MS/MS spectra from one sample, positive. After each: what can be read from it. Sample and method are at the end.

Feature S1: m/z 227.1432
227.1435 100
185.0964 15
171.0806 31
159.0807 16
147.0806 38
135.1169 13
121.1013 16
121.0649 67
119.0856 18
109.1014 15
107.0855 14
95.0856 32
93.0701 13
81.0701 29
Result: Ion formula C16H19O+; adduct and structure open. Confidence 1.00. RT 9.9 min.

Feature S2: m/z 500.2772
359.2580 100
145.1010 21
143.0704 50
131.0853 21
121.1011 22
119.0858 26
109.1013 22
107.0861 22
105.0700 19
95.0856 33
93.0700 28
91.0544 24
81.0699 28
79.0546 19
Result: LPE 20:5, C25H42NO7P, [M+H]+; lysophosphatidylethanolamine by its class-specific fragments. RT 9.7 min.

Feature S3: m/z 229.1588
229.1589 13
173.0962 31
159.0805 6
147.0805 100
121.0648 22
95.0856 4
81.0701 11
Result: Ion formula C16H21O+; adduct and structure open. Confidence 1.00. RT 10.1 min.

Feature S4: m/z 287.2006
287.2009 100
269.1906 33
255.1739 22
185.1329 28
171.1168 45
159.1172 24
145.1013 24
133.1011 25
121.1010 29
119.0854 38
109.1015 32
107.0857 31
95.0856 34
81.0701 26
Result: Ion formula C19H27O2+; adduct and structure open. Confidence 1.00. RT 10.5 min.

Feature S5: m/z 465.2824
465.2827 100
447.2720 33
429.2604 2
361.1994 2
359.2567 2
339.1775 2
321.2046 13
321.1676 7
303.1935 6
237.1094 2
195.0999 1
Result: Ion C24H42NaO7+, likely [M+Na]+ of C24H42O7; structure open. Confidence 0.97. RT 9.6 min.

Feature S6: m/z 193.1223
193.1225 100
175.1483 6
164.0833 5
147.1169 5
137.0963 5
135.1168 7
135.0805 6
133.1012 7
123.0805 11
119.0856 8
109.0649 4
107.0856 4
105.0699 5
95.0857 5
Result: Ion formula C12H17O2+; adduct and structure open. Confidence 1.00. RT 10.0 min.

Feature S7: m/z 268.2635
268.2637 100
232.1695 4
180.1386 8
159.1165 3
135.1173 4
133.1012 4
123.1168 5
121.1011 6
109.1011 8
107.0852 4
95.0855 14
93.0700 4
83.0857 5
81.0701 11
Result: Ion formula C17H34NO+; adduct and structure open. Confidence 0.99. RT 9.7 min.

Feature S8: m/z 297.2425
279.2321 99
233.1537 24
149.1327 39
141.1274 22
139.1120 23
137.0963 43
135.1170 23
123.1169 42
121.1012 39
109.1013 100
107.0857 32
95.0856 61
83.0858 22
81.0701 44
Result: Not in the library, but it fragments like 8-[3-oxo-2-[(E)-pent-2-enyl]cyclopenten-1-yl]octanoic acid (CCC=CCC1=C(CCCCCCCC(=O)O)CCC1=O) offset by +4.0313 = +H4. Ion C18H33O3+, neutral C18H32O3. Treat the relationship as a lead only. RT 10.3 min.

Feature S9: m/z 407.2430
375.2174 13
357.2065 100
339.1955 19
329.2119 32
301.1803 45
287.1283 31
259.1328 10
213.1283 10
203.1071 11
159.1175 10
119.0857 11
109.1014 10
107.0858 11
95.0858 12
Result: Ion C23H35O6+, likely [M+H]+ of C23H34O6; structure open. Confidence 0.90. RT 10.0 min.

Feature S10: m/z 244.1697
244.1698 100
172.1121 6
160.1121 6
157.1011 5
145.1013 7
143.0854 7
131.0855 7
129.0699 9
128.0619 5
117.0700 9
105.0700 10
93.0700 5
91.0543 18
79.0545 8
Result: Ion formula C16H22NO+; adduct and structure open. Confidence 0.96. RT 9.8 min.

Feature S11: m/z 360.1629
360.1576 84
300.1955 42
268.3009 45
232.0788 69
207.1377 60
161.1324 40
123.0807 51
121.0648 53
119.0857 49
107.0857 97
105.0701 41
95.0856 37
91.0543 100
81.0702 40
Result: Ion formula C20H26NO3S+; adduct and structure open. Confidence 0.95. RT 9.8 min.

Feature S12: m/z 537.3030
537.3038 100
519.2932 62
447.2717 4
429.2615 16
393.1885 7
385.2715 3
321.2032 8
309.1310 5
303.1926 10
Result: Ion C27H46NaO9+, likely [M+Na]+ of C27H46O9; structure open. Confidence 0.99. RT 9.7 min.

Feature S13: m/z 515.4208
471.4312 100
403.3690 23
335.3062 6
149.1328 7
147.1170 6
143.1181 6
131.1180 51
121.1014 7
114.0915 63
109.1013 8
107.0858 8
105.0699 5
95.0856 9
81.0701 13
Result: Ion C32H55N2O3+, likely [M+H]+ of C32H54N2O3; structure open. Confidence 0.93. RT 10.1 min.

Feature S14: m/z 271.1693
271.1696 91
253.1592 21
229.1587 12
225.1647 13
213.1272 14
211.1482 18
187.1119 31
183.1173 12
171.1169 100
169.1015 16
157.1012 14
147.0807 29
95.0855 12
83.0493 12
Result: Ion formula C18H23O2+; adduct and structure open. Confidence 1.00. RT 9.7 min.

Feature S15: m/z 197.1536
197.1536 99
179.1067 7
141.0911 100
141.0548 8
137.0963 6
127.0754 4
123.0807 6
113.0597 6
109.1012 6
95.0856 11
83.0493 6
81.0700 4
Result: Ion formula C12H21O2+; adduct and structure open. Confidence 1.00. RT 10.0 min.

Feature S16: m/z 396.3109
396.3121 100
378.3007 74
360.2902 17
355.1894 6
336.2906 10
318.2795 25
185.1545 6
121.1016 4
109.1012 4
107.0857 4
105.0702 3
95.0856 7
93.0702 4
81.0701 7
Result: Ion formula C23H42NO4+; adduct and structure open. Confidence 1.00. RT 9.7 min.

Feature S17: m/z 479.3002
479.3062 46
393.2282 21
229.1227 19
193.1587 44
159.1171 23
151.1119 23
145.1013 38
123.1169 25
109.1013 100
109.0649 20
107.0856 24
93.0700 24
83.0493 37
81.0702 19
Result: Ion formula C27H43O7+; adduct and structure open. Confidence 1.00. RT 10.3 min.

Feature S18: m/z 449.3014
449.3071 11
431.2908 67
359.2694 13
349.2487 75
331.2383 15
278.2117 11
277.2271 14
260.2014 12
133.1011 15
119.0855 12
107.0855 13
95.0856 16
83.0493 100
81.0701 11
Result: Tentative composition C25H41N2O5+. Confidence 0.84. RT 9.8 min.

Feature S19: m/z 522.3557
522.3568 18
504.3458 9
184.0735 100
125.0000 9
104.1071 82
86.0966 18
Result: lysophosphatidylcholine; LPC 18:1; C26H52NO7P; [M+H]+. RT 10.4 min.

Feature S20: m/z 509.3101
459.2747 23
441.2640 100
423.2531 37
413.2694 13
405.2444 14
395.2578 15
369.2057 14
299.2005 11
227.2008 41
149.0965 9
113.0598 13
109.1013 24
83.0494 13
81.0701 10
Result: Ion C28H45O8+, likely [M+H]+ of C28H44O8; structure open. Confidence 0.94. RT 10.6 min.

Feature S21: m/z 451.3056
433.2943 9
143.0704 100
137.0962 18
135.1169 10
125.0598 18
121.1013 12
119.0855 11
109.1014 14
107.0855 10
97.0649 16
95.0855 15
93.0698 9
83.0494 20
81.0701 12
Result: Ion formula C26H43O6+; adduct and structure open. Confidence 0.97. RT 10.4 min.

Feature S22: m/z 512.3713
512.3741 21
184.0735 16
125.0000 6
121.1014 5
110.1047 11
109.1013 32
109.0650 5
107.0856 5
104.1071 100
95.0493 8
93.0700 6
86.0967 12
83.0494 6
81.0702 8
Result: Ion formula C25H55NO7P+; adduct and structure open. Class: Glycerophospholipids. Confidence 0.96. RT 10.2 min.

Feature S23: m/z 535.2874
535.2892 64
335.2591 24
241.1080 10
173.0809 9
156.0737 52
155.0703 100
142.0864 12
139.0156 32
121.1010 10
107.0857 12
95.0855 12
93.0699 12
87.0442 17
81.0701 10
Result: Ion C27H44NaO9+, likely [M+Na]+ of C27H44O9; structure open. Another ion of the same compound would help confirm this. Confidence 0.90. RT 9.8 min.

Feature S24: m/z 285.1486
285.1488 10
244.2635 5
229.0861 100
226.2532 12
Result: Ion formula C18H21O3+; adduct and structure open. Confidence 1.00. RT 9.6 min.

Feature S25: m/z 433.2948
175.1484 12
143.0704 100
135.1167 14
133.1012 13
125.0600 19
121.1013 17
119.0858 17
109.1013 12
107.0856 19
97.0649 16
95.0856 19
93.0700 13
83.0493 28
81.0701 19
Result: Ion formula C26H41O5+; adduct and structure open. Confidence 1.00. RT 10.5 min.

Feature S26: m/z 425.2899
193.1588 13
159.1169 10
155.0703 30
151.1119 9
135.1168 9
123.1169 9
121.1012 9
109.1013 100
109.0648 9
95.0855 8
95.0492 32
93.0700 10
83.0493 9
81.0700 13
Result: Ion formula C24H41O6+; adduct and structure open. Confidence 1.00. RT 9.6 min.

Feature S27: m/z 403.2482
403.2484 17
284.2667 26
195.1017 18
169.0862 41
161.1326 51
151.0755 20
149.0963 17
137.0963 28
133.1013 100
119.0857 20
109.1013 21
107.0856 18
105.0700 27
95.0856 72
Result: Ion formula C24H35O5+; adduct and structure open. Confidence 1.00. RT 10.5 min.

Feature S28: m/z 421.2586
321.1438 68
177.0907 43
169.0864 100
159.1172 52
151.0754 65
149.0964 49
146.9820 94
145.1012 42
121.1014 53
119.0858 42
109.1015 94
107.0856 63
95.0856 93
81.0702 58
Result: Ion formula C24H37O6+; adduct and structure open. Confidence 1.00. RT 10.5 min.

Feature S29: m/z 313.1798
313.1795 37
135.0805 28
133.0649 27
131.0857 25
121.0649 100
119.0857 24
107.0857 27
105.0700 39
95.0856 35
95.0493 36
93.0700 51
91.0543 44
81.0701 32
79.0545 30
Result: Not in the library, but it fragments like a known compound (CCCCC=CC=CC1=C(C=CCCCCC(=O)O)CCC1=O) offset by -4.0313 = -H4. So [M+H]+ of C20H24O3. The link is tentative. RT 10.1 min.

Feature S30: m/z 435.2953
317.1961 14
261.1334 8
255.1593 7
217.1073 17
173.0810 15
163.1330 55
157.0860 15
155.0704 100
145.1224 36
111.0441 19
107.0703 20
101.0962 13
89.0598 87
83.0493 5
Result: Bis[2-(2-butoxyethoxy)ethyl] hexandioate, C22H42O8, [M+H]+, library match (level 2). SMILES CCCCOCCOCCOC(=O)CCCCC(=O)OCCOCCOCCCC. RT 10.3 min.

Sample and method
Source given for the study: environmental samples
MS platform: Q Exactive
Study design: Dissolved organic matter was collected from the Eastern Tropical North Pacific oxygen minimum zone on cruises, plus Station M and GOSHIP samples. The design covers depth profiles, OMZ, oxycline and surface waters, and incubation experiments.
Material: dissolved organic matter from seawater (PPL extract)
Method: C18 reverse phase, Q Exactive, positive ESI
Extract: solid phase extraction (PPL), methanol
Title: Lab ETNP 2017 and 2018
Accession: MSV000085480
